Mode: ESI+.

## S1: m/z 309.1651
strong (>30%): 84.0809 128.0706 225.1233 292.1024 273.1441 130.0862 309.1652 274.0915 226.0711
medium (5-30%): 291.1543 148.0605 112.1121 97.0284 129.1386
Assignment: Ion C12H25N2O7+, likely [M+H]+ of C12H24N2O7; structure open. RT 0.3 min.
Structure candidates for C12H24N2O7 [M+H]+, most likely first: fructosyl-lysine, NC(CCCCNCC(=O)C(O)C(O)C(O)CO)C(=O)O (36%); NC(CCCCNCC1(O)OCC(O)C(O)C1O)C(=O)O (8%); NCCCCC(NCC(=O)C(O)C(O)C(O)CO)C(=O)O (5%); e-Fructoselysine, NC(CCCCNCC1(O)OC(CO)C(O)C1O)C(=O)O (5%); NCCCCC(NCC1(O)OC(CO)C(O)C1O)C(=O)O (4%); other (42%)
Annotated peaks: 84.0809 C5H10N+; 97.0284 C5H5O2+; 112.1121 C7H14N+; 128.0706 C6H10NO2+; 129.1386 C7H17N2+; 130.0862 C6H12NO2+; 148.0605 C5H10NO4+; 225.1233 C11H17N2O3+ (CH8O4 lost); 273.1441 C12H21N2O5+ (2 H2O lost); 291.1543 C12H23N2O6+ (H2O lost); 309.1652 precursor

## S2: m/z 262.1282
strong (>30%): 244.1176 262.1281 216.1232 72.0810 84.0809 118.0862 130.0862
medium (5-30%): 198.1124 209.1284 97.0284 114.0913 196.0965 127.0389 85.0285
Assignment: Ion formula C11H20NO6+; adduct and structure open. Another ion of the same compound would help confirm this. RT 0.3 min.
Annotated peaks: 72.0810 C4H10N+; 84.0809 C5H10N+; 85.0285 C4H5O2+; 97.0284 C5H5O2+; 114.0913 C6H12NO+; 118.0862 C5H12NO2+; 127.0389 C6H7O3+; 130.0862 C6H12NO2+; 196.0965 C10H14NO3+ (CH6O3 lost); 198.1124 C10H16NO3+ (CH2O2 + H2O lost); 216.1232 C10H18NO4+ (CH2O2 lost); 244.1176 C11H18NO5+ (H2O lost); 262.1281 precursor

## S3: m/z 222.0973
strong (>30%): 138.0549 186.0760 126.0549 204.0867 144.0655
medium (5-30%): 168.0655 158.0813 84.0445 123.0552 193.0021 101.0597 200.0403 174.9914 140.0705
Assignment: Ion C8H16NO6+, likely [M+H]+ of C8H15NO6; structure open. Likely class: Organooxygen compounds. RT 0.3 min.
Structure candidates for C8H15NO6 [M+H]+, most likely first: N-Acetyl-D-Mannosamine, CC(=O)NC(C=O)C(O)C(O)C(O)CO (11%); N-acetylglucosamine, CC(=O)NC1C(O)OC(CO)C(O)C1O (10%); CN(C=O)C1C(O)OC(CO)C(O)C1O (4%); other (75%)
Annotated peaks: 84.0445 C4H6NO+; 101.0597 C5H9O2+; 126.0549 C6H8NO2+ (C2H8O4 lost); 138.0549 C7H8NO2+ (CH8O4 lost); 140.0705 C7H10NO2+ (CH6O4 lost); 144.0655 C6H10NO3+ (C2H6O3 lost); 158.0813 C7H12NO3+ (CH2O2 + H2O lost); 168.0655 C8H10NO3+ (3 H2O lost); 186.0760 C8H12NO4+ (2 H2O lost); 204.0867 C8H14NO5+ (H2O lost)

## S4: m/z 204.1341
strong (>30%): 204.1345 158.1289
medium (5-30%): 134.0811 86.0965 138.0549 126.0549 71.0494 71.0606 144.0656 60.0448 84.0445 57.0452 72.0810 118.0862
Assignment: Ion C8H18N3O3+, likely [M+H]+ of C8H17N3O3; structure open. RT 0.4 min.
Structure candidates for C8H17N3O3 [M+H]+, most likely first: CN=C(NC)NCCCC(O)C(=O)O (in silico) (20%); other (80%)
Annotated peaks: 57.0452 C2H5N2+; 60.0448 C2H6NO+; 71.0494 C4H7O+; 71.0606 C3H7N2+; 72.0810 C4H10N+; 84.0445 C4H6NO+; 86.0965 C5H12N+; 118.0862 C5H12NO2+ (C3H6N2O lost); 126.0549 C6H8NO2+ (C2H10N2O lost); 134.0811 C5H12NO3+ (C3H6N2 lost); 144.0656 C6H10NO3+ (C2H8N2 lost); 158.1289 C7H16N3O+ (CH2O2 lost); 204.1345 precursor

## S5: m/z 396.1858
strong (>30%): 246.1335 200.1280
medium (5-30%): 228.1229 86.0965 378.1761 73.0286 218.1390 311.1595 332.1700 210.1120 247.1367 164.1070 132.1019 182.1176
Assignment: Ion C16H30NO10+, likely [M+H]+ of C16H29NO10; structure open. RT 0.4 min.
Annotated peaks: 73.0286 C3H5O2+; 86.0965 C5H12N+; 132.1019 C6H14NO2+; 164.1070 C10H14NO+; 182.1176 C10H16NO2+; 200.1280 C10H18NO3+; 210.1120 C11H16NO3+; 218.1390 C10H20NO4+; 228.1229 C11H18NO4+; 246.1335 C11H20NO5+; 332.1700 C15H26NO7+ (CH2O2 + H2O lost); 378.1761 C16H28NO9+ (H2O lost)

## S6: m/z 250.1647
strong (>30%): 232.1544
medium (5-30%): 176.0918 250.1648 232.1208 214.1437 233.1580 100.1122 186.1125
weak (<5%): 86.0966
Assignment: Ion C11H24NO5+, likely [M+H]+ of C11H23NO5; structure open. Likely class: Organooxygen compounds. RT 0.4 min.
Structure candidates for C11H23NO5 [M+H]+, most likely first: 3-[butyl(methyl)amino]-6-(hydroxymethyl)oxane-2,4,5-triol, CCCCN(C)C1C(O)OC(CO)C(O)C1O (24%); 3,4,5,6-tetrahydroxy-2-(pentylamino)hexanal, CCCCCNC(C=O)C(O)C(O)C(O)CO (11%); CCC(C)N(C)C1C(O)OC(CO)C(O)C1O (4%); other (61%)
Annotated peaks: 86.0966 C5H12N+; 100.1122 C6H14N+; 176.0918 C7H14NO4+ (C4H10O lost); 186.1125 C9H16NO3+ (C2H8O2 lost); 214.1437 C11H20NO3+ (2 H2O lost); 232.1544 C11H22NO4+ (H2O lost); 250.1648 precursor

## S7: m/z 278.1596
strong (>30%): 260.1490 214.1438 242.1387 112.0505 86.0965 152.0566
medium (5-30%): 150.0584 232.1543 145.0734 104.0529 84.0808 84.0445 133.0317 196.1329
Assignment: Ion C12H24NO6+, likely [M+H]+ of C12H23NO6; structure open. Likely class: Carboxylic acids and derivatives. RT 0.4 min.
Annotated peaks: 84.0445 C4H6NO+; 84.0808 C5H10N+; 86.0965 C5H12N+; 196.1329 C11H18NO2+ (CH6O4 lost); 214.1438 C11H20NO3+ (CH2O2 + H2O lost); 232.1543 C11H22NO4+ (CH2O2 lost); 242.1387 C12H20NO4+ (2 H2O lost); 260.1490 C12H22NO5+ (H2O lost)

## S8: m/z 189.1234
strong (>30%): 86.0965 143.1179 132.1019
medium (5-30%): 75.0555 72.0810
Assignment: Ion C8H17N2O3+, likely [M+H]+ of C8H16N2O3; structure open. Likely class: Carboxylic acids and derivatives. RT 0.5 min.
Structure candidates for C8H16N2O3 [M+H]+, most likely first: Gly-Ile, CCC(C)C(NC(=O)CN)C(=O)O (15%); Gly-Leu, CC(C)CC(NC(=O)CN)C(=O)O (12%); other (73%)
Annotated peaks: 72.0810 C4H10N+; 75.0555 C2H7N2O+; 86.0965 C5H12N+; 132.1019 C6H14NO2+ (C2H3NO lost); 143.1179 C7H15N2O+ (CH2O2 lost)

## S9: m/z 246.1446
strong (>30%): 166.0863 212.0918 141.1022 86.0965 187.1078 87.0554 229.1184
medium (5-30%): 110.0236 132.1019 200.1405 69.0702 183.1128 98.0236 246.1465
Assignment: Ion C10H20N3O4+, likely [M+H]+ of C10H19N3O4; structure open. Likely class: Carboxylic acids and derivatives. RT 0.5 min.
Structure candidates for C10H19N3O4 [M+H]+, most likely first: Asparaginyl-Isoleucine, CCC(C)C(NC(=O)C(N)CC(N)=O)C(=O)O (18%); Asn-Leu, CC(C)CC(NC(=O)C(N)CC(N)=O)C(=O)O (4%); other (78%)
Annotated peaks: 69.0702 C5H9+; 86.0965 C5H12N+; 87.0554 C3H7N2O+; 98.0236 C4H4NO2+; 110.0236 C5H4NO2+; 132.1019 C6H14NO2+; 141.1022 C7H13N2O+; 166.0863 C9H12NO2+ (CH8N2O2 lost); 183.1128 C9H15N2O2+ (CH5NO2 lost); 187.1078 C8H15N2O3+ (C2H5NO lost); 229.1184 C10H17N2O4+ (NH3 lost); 246.1465 precursor

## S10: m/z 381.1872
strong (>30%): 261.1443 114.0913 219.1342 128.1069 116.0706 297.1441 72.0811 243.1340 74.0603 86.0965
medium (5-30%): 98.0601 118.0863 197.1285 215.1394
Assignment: Ion C15H29N2O9+, likely [M+H]+ of C15H28N2O9; structure open. RT 0.5 min.
Annotated peaks: 72.0811 C4H10N+; 74.0603 C3H8NO+; 86.0965 C5H12N+; 98.0601 C5H8NO+; 114.0913 C6H12NO+; 116.0706 C5H10NO2+; 118.0863 C5H12NO2+; 128.1069 C7H14NO+; 197.1285 C10H17N2O2+; 215.1394 C10H19N2O3+; 219.1342 C9H19N2O4+; 243.1340 C11H19N2O4+; 261.1443 C11H21N2O5+; 297.1441 C14H21N2O5+ (CH8O4 lost)

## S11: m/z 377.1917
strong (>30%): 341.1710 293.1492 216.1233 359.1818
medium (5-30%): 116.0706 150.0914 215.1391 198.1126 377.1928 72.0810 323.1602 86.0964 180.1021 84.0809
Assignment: Ion C16H29N2O8+, likely [M+H]+ of C16H28N2O8; structure open. RT 0.5 min.
Structure candidates for C16H28N2O8 [M+H]+, most likely first: CC(C)C(NCC(=O)C(O)C(O)C(O)CO)C(=O)N1CCCC1C(=O)O (in silico) (9%); CC(C)C(NCC1(O)OC(CO)C(O)C1O)C(=O)N1CCCC1C(=O)O (in silico) (5%); other (86%)
Annotated peaks: 72.0810 C4H10N+; 84.0809 C5H10N+; 86.0964 C5H12N+; 116.0706 C5H10NO2+; 150.0914 C9H12NO+; 180.1021 C10H14NO2+; 198.1126 C10H16NO3+; 215.1391 C10H19N2O3+; 216.1233 C10H18NO4+; 293.1492 C15H21N2O4+ (CH8O4 lost); 323.1602 C16H23N2O5+ (3 H2O lost); 341.1710 C16H25N2O6+ (2 H2O lost); 359.1818 C16H27N2O7+ (H2O lost); 377.1928 precursor

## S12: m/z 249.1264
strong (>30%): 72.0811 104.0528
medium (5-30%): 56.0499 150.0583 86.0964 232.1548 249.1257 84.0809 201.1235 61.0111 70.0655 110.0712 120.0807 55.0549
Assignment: Level 3: C10H20N2O3S | [M+H]+ | met-val or isomer | C(C)(C)C(NC(=O)C(N)CCSC)C(=O)O The spectrum does not separate it from CSCCC(NC(=O)C(N)C(C)C)C(=O)O. Compound class: Organic acids and derivatives > Carboxylic acids and derivatives. RT 0.5 min.
Annotated peaks: 55.0549 C4H7+; 56.0499 C3H6N+; 61.0111 C2H5S+; 70.0655 C4H8N+; 72.0811 C4H10N+; 84.0809 C5H10N+; 86.0964 C5H12N+; 104.0528 C4H10NS+; 120.0807 C8H10N+; 201.1235 C9H17N2O3+ (CH4S lost); 249.1257 precursor

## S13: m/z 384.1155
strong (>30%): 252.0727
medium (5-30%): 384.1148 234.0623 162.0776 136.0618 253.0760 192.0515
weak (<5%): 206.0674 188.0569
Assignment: S-N6-succinyladenosine, C14H17N5O8, [M+H]+, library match (level 2). SMILES C1(O)C(O)C(CO)OC1n1cnc2c(NC(CC(=O)O)C(=O)O)ncnc21. RT 0.6 min.
Annotated peaks: 136.0618 C5H6N5+ protonated adenine; 162.0776 C7H8N5+; 188.0569 C8H6N5O+; 192.0515 C7H6N5O2+; 206.0674 C8H8N5O2+; 234.0623 C9H8N5O3+; 252.0727 C9H10N5O4+; 384.1148 precursor

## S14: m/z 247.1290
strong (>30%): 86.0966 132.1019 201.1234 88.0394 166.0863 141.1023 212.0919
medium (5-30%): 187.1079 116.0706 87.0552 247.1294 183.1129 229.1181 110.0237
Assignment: [M+H]+ of aspartylleucine (C10H18N2O5); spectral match. CC(C)CC(NC(=O)C(N)CC(=O)O)C(=O)O Isomers are not excluded. Class: Carboxylic acids and derivatives. RT 0.6 min.
Annotated peaks: 86.0966 C5H12N+; 87.0552 C3H7N2O+; 88.0394 C3H6NO2+; 110.0237 C5H4NO2+; 116.0706 C5H10NO2+; 132.1019 C6H14NO2+; 141.1023 C7H13N2O+; 166.0863 C9H12NO2+ (CH7NO3 lost); 183.1129 C9H15N2O2+ (CH2O2 + H2O lost); 187.1079 C8H15N2O3+ (C2H4O2 lost); 201.1234 C9H17N2O3+ (CH2O2 lost); 212.0919 C10H14NO4+ (H2O + NH3 lost); 229.1181 C10H17N2O4+ (H2O lost); 247.1294 precursor

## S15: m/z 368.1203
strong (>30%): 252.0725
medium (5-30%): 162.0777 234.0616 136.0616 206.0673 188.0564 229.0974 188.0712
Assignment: Ion C14H18N5O7+, likely [M+H]+ of C14H17N5O7; structure open. Likely class: Purine nucleosides. RT 0.7 min.
Structure candidates for C14H17N5O7 [M+H]+, most likely first: O=C(O)CC(Nc1ncnc2c1ncn2C1CC(O)C(CO)O1)C(=O)O (in silico) (21%); other (79%)
Annotated peaks: 136.0616 C5H6N5+; 162.0777 C7H8N5+; 188.0564 C8H6N5O+; 188.0712 C11H10NO2+; 206.0673 C8H8N5O2+; 229.0974 C13H13N2O2+; 252.0725 C9H10N5O4+

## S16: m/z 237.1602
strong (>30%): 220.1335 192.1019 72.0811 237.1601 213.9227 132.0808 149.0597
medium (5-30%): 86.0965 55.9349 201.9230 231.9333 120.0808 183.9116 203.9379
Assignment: Ion formula C13H21N2O2+; adduct and structure open. RT 0.8 min.
Structure candidates for C13H20N2O2 [M+H]+, most likely first: N-(4-aminobutyl)-3-(2-hydroxyphenyl)propanamide, NCCCCNC(=O)CCc1ccccc1O (14%); N-(4-aminobutyl)-3-(4-hydroxyphenyl)propanimidic acid, NCCCCNC(=O)CCc1ccc(O)cc1 (5%); NCCCCNC(=O)C(O)Cc1ccccc1 (in silico) (3%); other (78%)
Annotated peaks: 72.0811 C4H10N+; 86.0965 C5H12N+; 120.0808 C8H10N+; 132.0808 C9H10N+; 149.0597 C9H9O2+ (C4H12N2 lost); 192.1019 C11H14NO2+ (C2H7N lost); 220.1335 C13H18NO2+ (NH3 lost); 237.1601 precursor

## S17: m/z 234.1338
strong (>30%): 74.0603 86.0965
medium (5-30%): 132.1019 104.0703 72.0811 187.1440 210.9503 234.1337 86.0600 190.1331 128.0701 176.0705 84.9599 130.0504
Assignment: Ion C10H20NO5+, likely [M+H]+ of C10H19NO5; structure open. Likely class: Carboxylic acids and derivatives. RT 0.9 min.
Annotated peaks: 72.0811 C4H10N+; 74.0603 C3H8NO+; 86.0600 C4H8NO+; 86.0965 C5H12N+; 104.0703 C4H10NO2+; 128.0701 C6H10NO2+; 130.0504 C5H8NO3+; 132.1019 C6H14NO2+; 234.1337 precursor

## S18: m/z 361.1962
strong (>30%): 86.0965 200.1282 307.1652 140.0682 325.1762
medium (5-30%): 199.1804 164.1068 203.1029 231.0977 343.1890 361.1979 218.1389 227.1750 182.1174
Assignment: Ion C16H29N2O7+, likely [M+H]+ of C16H28N2O7; structure open. Likely class: Carboxylic acids and derivatives. RT 1.1 min.
Annotated peaks: 86.0965 C5H12N+; 164.1068 C10H14NO+; 182.1174 C10H16NO2+; 199.1804 C11H23N2O+; 200.1282 C10H18NO3+; 203.1029 C8H15N2O4+; 218.1389 C10H20NO4+; 227.1750 C12H23N2O2+; 231.0977 C9H15N2O5+; 307.1652 C16H23N2O4+ (3 H2O lost); 325.1762 C16H25N2O5+ (2 H2O lost); 361.1979 precursor

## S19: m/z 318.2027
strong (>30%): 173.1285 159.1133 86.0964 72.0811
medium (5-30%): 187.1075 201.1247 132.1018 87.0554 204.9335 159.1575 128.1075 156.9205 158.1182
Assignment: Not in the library, but it fragments like Ser-Ile (CCC(C)C(NC(=O)C(N)CO)C(=O)O) offset by +99.0684 = +C5H9NO. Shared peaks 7, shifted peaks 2. Formula C14H27N3O5, [M+H]+. Probably a valine-size residue added; the site is not known. Treat the relationship as a lead only. RT 1.6 min.
Annotated peaks: 72.0811 C4H10N+; 86.0964 C5H12N+; 87.0554 C3H7N2O+; 128.1075 C7H14NO+; 132.1018 C6H14NO2+; 159.1133 C7H15N2O2+; 173.1285 C8H17N2O2+; 187.1075 C8H15N2O3+

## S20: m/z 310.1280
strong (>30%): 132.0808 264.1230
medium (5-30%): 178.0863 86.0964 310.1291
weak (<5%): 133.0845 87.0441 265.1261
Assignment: Best formula C15H19NO6 as [M+H]+; not identified further. RT 2.2 min.
Annotated peaks: 86.0964 C5H12N+; 87.0441 C4H7O2+; 132.0808 C9H10N+; 178.0863 C10H12NO2+; 264.1230 C14H18NO4+ (CH2O2 lost); 310.1291 precursor

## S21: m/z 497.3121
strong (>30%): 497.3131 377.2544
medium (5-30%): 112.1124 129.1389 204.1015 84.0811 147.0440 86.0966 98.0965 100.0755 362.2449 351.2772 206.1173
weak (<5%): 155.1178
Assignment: Ion C28H41N4O4+, likely [M+H]+ of C28H40N4O4; structure open. RT 2.2 min.
Structure candidates for C28H40N4O4 [M+H]+, most likely first: O=C1CC(c2ccc(O)cc2)NCCCNCCCCN(C(=O)CCc2ccc(O)cc2)CCCN1 (in silico) (20%); other (80%)
Annotated peaks: 84.0811 C5H10N+; 86.0966 C5H12N+; 98.0965 C6H12N+; 100.0755 C5H10NO+; 112.1124 C7H14N+; 129.1389 C7H17N2+; 147.0440 C9H7O2+; 155.1178 C8H15N2O+; 204.1015 C12H14NO2+; 206.1173 C12H16NO2+; 362.2449 C20H32N3O3+; 377.2544 C20H33N4O3+; 497.3131 precursor

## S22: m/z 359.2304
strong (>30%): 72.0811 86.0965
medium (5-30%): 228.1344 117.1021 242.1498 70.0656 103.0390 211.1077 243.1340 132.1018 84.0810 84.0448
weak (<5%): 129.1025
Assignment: Ion C16H31N4O5+, likely [M+H]+ of C16H30N4O5; structure open. RT 2.2 min.
Annotated peaks: 70.0656 C4H8N+; 72.0811 C4H10N+; 84.0448 C4H6NO+; 84.0810 C5H10N+; 86.0965 C5H12N+; 103.0390 C4H7O3+; 117.1021 C5H13N2O+; 129.1025 C6H13N2O+; 132.1018 C6H14NO2+; 211.1077 C10H15N2O3+; 228.1344 C10H18N3O3+; 242.1498 C11H20N3O3+; 243.1340 C11H19N2O4+

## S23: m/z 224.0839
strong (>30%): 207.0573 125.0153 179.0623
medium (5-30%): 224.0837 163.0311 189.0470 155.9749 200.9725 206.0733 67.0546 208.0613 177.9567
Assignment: Ion formula C12H15ClNO+; adduct and structure open. Likely class: Benzene and substituted derivatives. RT 2.4 min.
Annotated peaks: 67.0546 C5H7+; 125.0153 C7H6Cl+ (C5H9NO lost); 163.0311 C10H8Cl+ (C2H7NO lost); 179.0623 C11H12Cl+ (CH3NO lost); 189.0470 C12H10Cl+ (H2O + NH3 lost); 206.0733 C12H13ClN+ (H2O lost); 207.0573 C12H12ClO+ (NH3 lost); 224.0837 precursor

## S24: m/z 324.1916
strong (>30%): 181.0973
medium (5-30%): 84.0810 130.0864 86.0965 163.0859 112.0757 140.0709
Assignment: Best formula C16H25N3O4 as [M+H]+; not identified further. RT 2.4 min.
Annotated peaks: 84.0810 C5H10N+; 86.0965 C5H12N+; 112.0757 C6H10NO+; 130.0864 C6H12NO2+; 140.0709 C7H10NO2+; 163.0859 C9H11N2O+; 181.0973 C9H13N2O2+

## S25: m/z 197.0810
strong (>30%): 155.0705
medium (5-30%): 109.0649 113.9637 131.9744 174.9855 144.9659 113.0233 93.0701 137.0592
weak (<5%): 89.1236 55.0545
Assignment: Ion formula C10H13O4+; adduct and structure open. RT 2.4 min.
Annotated peaks: 55.0545 C4H7+; 93.0701 C7H9+; 109.0649 C7H9O+ (C3H4O3 lost); 113.0233 C5H5O3+ (C5H8O lost); 137.0592 C8H9O2+ (C2H4O2 lost); 155.0705 C8H11O3+ (C2H2O lost)

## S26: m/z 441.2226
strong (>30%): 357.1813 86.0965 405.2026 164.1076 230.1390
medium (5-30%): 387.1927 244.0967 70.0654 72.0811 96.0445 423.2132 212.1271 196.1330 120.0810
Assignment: Ion C21H33N2O8+, likely [M+H]+ of C21H32N2O8; structure open. Likely class: Carboxylic acids and derivatives. RT 2.4 min.
Annotated peaks: 70.0654 C4H8N+; 72.0811 C4H10N+; 86.0965 C5H12N+; 96.0445 C5H6NO+; 120.0810 C8H10N+; 164.1076 C10H14NO+; 196.1330 C11H18NO2+; 212.1271 C11H18NO3+; 230.1390 C11H20NO4+; 357.1813 C20H25N2O4+ (CH8O4 lost); 387.1927 C21H27N2O5+ (3 H2O lost); 405.2026 C21H29N2O6+ (2 H2O lost); 423.2132 C21H31N2O7+ (H2O lost)

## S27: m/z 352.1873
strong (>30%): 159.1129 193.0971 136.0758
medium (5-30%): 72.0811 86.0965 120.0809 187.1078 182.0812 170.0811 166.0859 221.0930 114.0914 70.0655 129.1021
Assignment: Ion C17H26N3O5+, likely [M+H]+ of C17H25N3O5; structure open. RT 2.4 min.
Structure candidates for C17H25N3O5 [M+H]+, most likely first: Gly-Tyr-Ile, CCC(C)C(NC(=O)C(Cc1ccc(O)cc1)NC(=O)CN)C(=O)O (12%); Gly-Tyr-Leu, CC(C)CC(NC(=O)C(Cc1ccc(O)cc1)NC(=O)CN)C(=O)O (10%); other (78%)
Annotated peaks: 70.0655 C4H8N+; 72.0811 C4H10N+; 86.0965 C5H12N+; 114.0914 C6H12NO+; 120.0809 C8H10N+; 129.1021 C6H13N2O+; 136.0758 C8H10NO+; 159.1129 C7H15N2O2+; 166.0859 C9H12NO2+; 170.0811 C8H12NO3+; 182.0812 C9H12NO3+; 187.1078 C8H15N2O3+; 193.0971 C10H13N2O2+; 221.0930 C11H13N2O3+

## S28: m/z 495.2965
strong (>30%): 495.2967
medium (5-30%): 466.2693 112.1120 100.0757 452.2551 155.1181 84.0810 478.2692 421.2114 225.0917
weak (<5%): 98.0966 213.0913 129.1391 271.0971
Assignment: Ion C28H39N4O4+, likely [M+H]+ of C28H38N4O4; structure open. Likely class: Macrolactams. RT 2.5 min.
Structure candidates for C28H38N4O4 [M+H]+, most likely first: O=C1CC2NCCCNCCCCN(CCCN1)C(=O)CCc1ccc(O)c(c1)Oc1ccc2cc1 (in silico) (18%); other (82%)
Annotated peaks: 84.0810 C5H10N+; 98.0966 C6H12N+; 100.0757 C5H10NO+; 112.1120 C7H14N+; 129.1391 C7H17N2+; 155.1181 C8H15N2O+; 213.0913 C14H13O2+; 225.0917 C15H13O2+; 421.2114 C25H29N2O4+ (C3H10N2 lost); 452.2551 C26H34N3O4+ (C2H5N lost); 466.2693 C27H36N3O4+ (CH3N lost); 478.2692 C28H36N3O4+ (NH3 lost); 495.2967 precursor

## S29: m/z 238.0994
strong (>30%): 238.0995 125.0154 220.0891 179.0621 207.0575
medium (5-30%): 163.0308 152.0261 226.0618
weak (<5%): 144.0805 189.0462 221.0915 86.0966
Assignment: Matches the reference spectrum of Ketamine. Formula C13H16ClNO, ion [M+H]+, structure c1ccc(Cl)c(C2(NC)CCCCC2=O)c1. Compound class: Benzenoids / Benzene and substituted derivatives. RT 2.5 min.
Annotated peaks: 125.0154 C7H6Cl+ chlorobenzyl; 152.0261 C8H7ClN+ (C5H10O lost); 163.0308 C10H8Cl+ (C3H9NO lost); 179.0621 C11H12Cl+ (C2H5NO lost); 189.0462 C12H10Cl+ (CH7NO lost); 207.0575 C12H12ClO+ (CH5N lost); 220.0891 C13H15ClN+ (H2O lost); 238.0995 precursor

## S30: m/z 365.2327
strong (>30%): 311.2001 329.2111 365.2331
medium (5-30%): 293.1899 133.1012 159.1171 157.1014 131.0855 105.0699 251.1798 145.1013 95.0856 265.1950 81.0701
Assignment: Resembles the [M+H-H2O]+ spectrum of 3alpha,6beta,7beta,12alpha-Tetrahydroxy-5beta-cholan-24-oic Acid (CC(CCC(=O)O)C1CCC2C3C(O)C(O)C4CC(O)CCC4(C)C3CC(O)C12C, m/z 407.2792); the precursor differs by -C3H6. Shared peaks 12, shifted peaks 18. Ion formula C21H33O5+. The link is tentative. RT 2.5 min.
Annotated peaks: 95.0856 C7H11+; 105.0699 C8H9+; 131.0855 C10H11+; 133.1012 C10H13+; 145.1013 C11H13+; 157.1014 C12H13+; 159.1171 C12H15+; 265.1950 C20H25+; 293.1899 C21H25O+ (H8O4 lost); 311.2001 C21H27O2+ (3 H2O lost); 329.2111 C21H29O3+ (2 H2O lost); 365.2331 precursor

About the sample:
Organism: Rattus norvegicus
MS platform: maXis
Method: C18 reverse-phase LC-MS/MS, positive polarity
Material: feces
Title: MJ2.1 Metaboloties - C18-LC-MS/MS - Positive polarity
